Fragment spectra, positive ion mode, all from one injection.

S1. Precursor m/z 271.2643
picco 55.055: 9 "C4H7+" / picco 57.071: 46 "C4H9+" / picco 69.071: 20 "C5H9+" / picco 71.087: 31 "C5H11+" / picco 81.071: 7 "C6H9+" / picco 83.086: 15 "C6H11+" / picco 85.102: 18 "C6H13+" / picco 95.086: 7 "C7H11+" / picco 97.102: 13 "C7H13+" / picco 103.076: 35 "C5H11O2+" / picco 117.091: 19 "C6H13O2+" / picco 131.107: 6 "C7H15O2+" / picco 139.112: 6 "C9H15O+" / picco 271.263: 100 "C17H35O2+ precursor"
Interpretation: Ion C17H35O2+, likely [M+H]+ of C17H34O2; structure open. Likely class: Fatty Acyls. Estimated probability 0.99. Retention 1436 s.
Ranked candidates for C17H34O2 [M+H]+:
Methyl hexadecanoate, CCCCCCCCCCCCCCCC(=O)OC: 0.38
other: 0.62

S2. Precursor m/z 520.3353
picco 87.045: 10 "C4H7O2+" / picco 89.060: 100 "C4H9O2+ from *CCOCCO" / picco 133.086: 53 "C6H13O3+ from *CCOCCOCCO" / picco 177.112: 11
Interpretation: [M+NH4]+, C22H46O12, OCCOCCOCCOCCOCCOCCOCCOCCOCCOCCOCCO, undecaethylene glycol [level 2]. Retention 1439 s.

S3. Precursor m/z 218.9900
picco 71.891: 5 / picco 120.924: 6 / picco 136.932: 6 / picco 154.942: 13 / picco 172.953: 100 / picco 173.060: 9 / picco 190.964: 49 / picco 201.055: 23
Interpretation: Unknown. Retention 1434 s.

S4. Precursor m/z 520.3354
picco 87.045: 5 "C4H7O2+" / picco 89.060: 100 "C4H9O2+ from *CCOCCO" / picco 133.086: 60 "C6H13O3+ from *CCOCCOCCO" / picco 177.112: 11
Interpretation: Putatively undecaethylene glycol (C22H46O12, [M+NH4]+): OCCOCCOCCOCCOCCOCCOCCOCCOCCOCCOCCO Regioisomers cannot be ruled out by MS2. Retention 1438 s.

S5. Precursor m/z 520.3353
picco 87.045: 8 "C4H7O2+" / picco 89.060: 100 "C4H9O2+ from *CCOCCO" / picco 133.086: 59 "C6H13O3+ from *CCOCCOCCO" / picco 177.112: 11
Interpretation: Neutral formula C22H46O12 ([M+NH4]+); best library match undecaethylene glycol, SMILES OCCOCCOCCOCCOCCOCCOCCOCCOCCOCCOCCO. Retention 1435 s.

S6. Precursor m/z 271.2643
picco 55.055: 11 "C4H7+" / picco 57.071: 54 "C4H9+" / picco 69.071: 21 "C5H9+" / picco 71.086: 32 "C5H11+" / picco 81.071: 8 "C6H9+" / picco 83.086: 21 "C6H11+" / picco 85.102: 15 "C6H13+" / picco 95.086: 7 "C7H11+" / picco 97.065: 9 "C6H9O+" / picco 97.102: 13 "C7H13+" / picco 103.076: 41 "C5H11O2+" / picco 117.091: 21 "C6H13O2+" / picco 125.096: 6 "C8H13O+" / picco 271.263: 100 "C17H35O2+ precursor"
Interpretation: Ion C17H35O2+, likely [M+H]+ of C17H34O2; structure open. Estimated probability 0.99. Retention 1435 s.
Ranked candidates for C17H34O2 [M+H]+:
Methyl hexadecanoate, CCCCCCCCCCCCCCCC(=O)OC: 0.38
other: 0.62

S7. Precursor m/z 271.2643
picco 55.055: 9 "C4H7+" / picco 57.071: 48 "C4H9+" / picco 69.071: 18 "C5H9+" / picco 71.087: 27 "C5H11+" / picco 81.071: 7 "C6H9+" / picco 83.086: 18 "C6H11+" / picco 85.102: 11 "C6H13+" / picco 89.060: 8 / picco 95.086: 7 "C7H11+" / picco 97.102: 12 "C7H13+" / picco 103.076: 36 "C5H11O2+" / picco 117.091: 18 "C6H13O2+" / picco 131.107: 6 "C7H15O2+" / picco 271.263: 100 "C17H35O2+ precursor"
Interpretation: Ion C17H35O2+, likely [M+H]+ of C17H34O2; structure open. Estimated probability 0.99. Retention 1439 s.
Ranked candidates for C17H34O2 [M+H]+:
Methyl hexadecanoate, CCCCCCCCCCCCCCCC(=O)OC: 0.38
other: 0.62

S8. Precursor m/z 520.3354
picco 87.045: 10 "C4H7O2+" / picco 89.060: 100 "C4H9O2+ from *CCOCCO" / picco 133.086: 62 "C6H13O3+ from *CCOCCOCCO" / picco 177.112: 11 "C8H17O4+ from *CCOCCOCCOCCO"
Interpretation: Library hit: undecaethylene glycol; C22H46O12; [M+NH4]+; OCCOCCOCCOCCOCCOCCOCCOCCOCCOCCOCCO. Retention 1442 s.

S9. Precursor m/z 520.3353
picco 87.045: 7 "C4H7O2+" / picco 89.060: 100 "C4H9O2+ from *CCOCCO" / picco 107.071: 4 / picco 133.086: 59 "C6H13O3+ from *CCOCCOCCO" / picco 177.112: 10 "C8H17O4+ from *CCOCCOCCOCCO"
Interpretation: undecaethylene glycol, C22H46O12, [M+NH4]+, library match (level 2). SMILES OCCOCCOCCOCCOCCOCCOCCOCCOCCOCCOCCO. Retention 1441 s.

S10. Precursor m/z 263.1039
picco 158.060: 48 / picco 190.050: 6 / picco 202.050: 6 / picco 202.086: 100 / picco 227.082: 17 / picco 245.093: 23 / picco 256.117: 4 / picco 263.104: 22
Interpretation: Unknown. Retention 1438 s.

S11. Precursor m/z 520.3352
picco 87.045: 7 "C4H7O2+" / picco 89.060: 100 "C4H9O2+ from *CCOCCO" / picco 133.086: 66 "C6H13O3+ from *CCOCCOCCO" / picco 177.112: 12 "C8H17O4+ from *CCOCCOCCOCCO"
Interpretation: undecaethylene glycol, C22H46O12, [M+NH4]+, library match (level 2). SMILES OCCOCCOCCOCCOCCOCCOCCOCCOCCOCCOCCO. Retention 1436 s.

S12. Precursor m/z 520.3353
picco 87.045: 5 "C4H7O2+" / picco 89.060: 100 "C4H9O2+ from *CCOCCO" / picco 133.086: 54 "C6H13O3+ from *CCOCCOCCO" / picco 177.112: 12 "C8H17O4+ from *CCOCCOCCOCCO"
Interpretation: C22H46O12, seen as [M+NH4]+; assigned to undecaethylene glycol, OCCOCCOCCOCCOCCOCCOCCOCCOCCOCCOCCO. Estimated probability 0.95. Retention 1444 s.
Ranked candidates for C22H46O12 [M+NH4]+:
undecaethylene glycol, OCCOCCOCCOCCOCCOCCOCCOCCOCCOCCOCCO: 0.95
other: 0.05

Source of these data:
Species: Streptomyces coelicolor
Instrument: Diones UltiMate 3000
Study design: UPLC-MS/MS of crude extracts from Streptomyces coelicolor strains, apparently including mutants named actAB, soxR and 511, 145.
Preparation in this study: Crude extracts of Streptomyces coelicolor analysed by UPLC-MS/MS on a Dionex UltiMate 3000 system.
Project: Streptomyces data August 2019
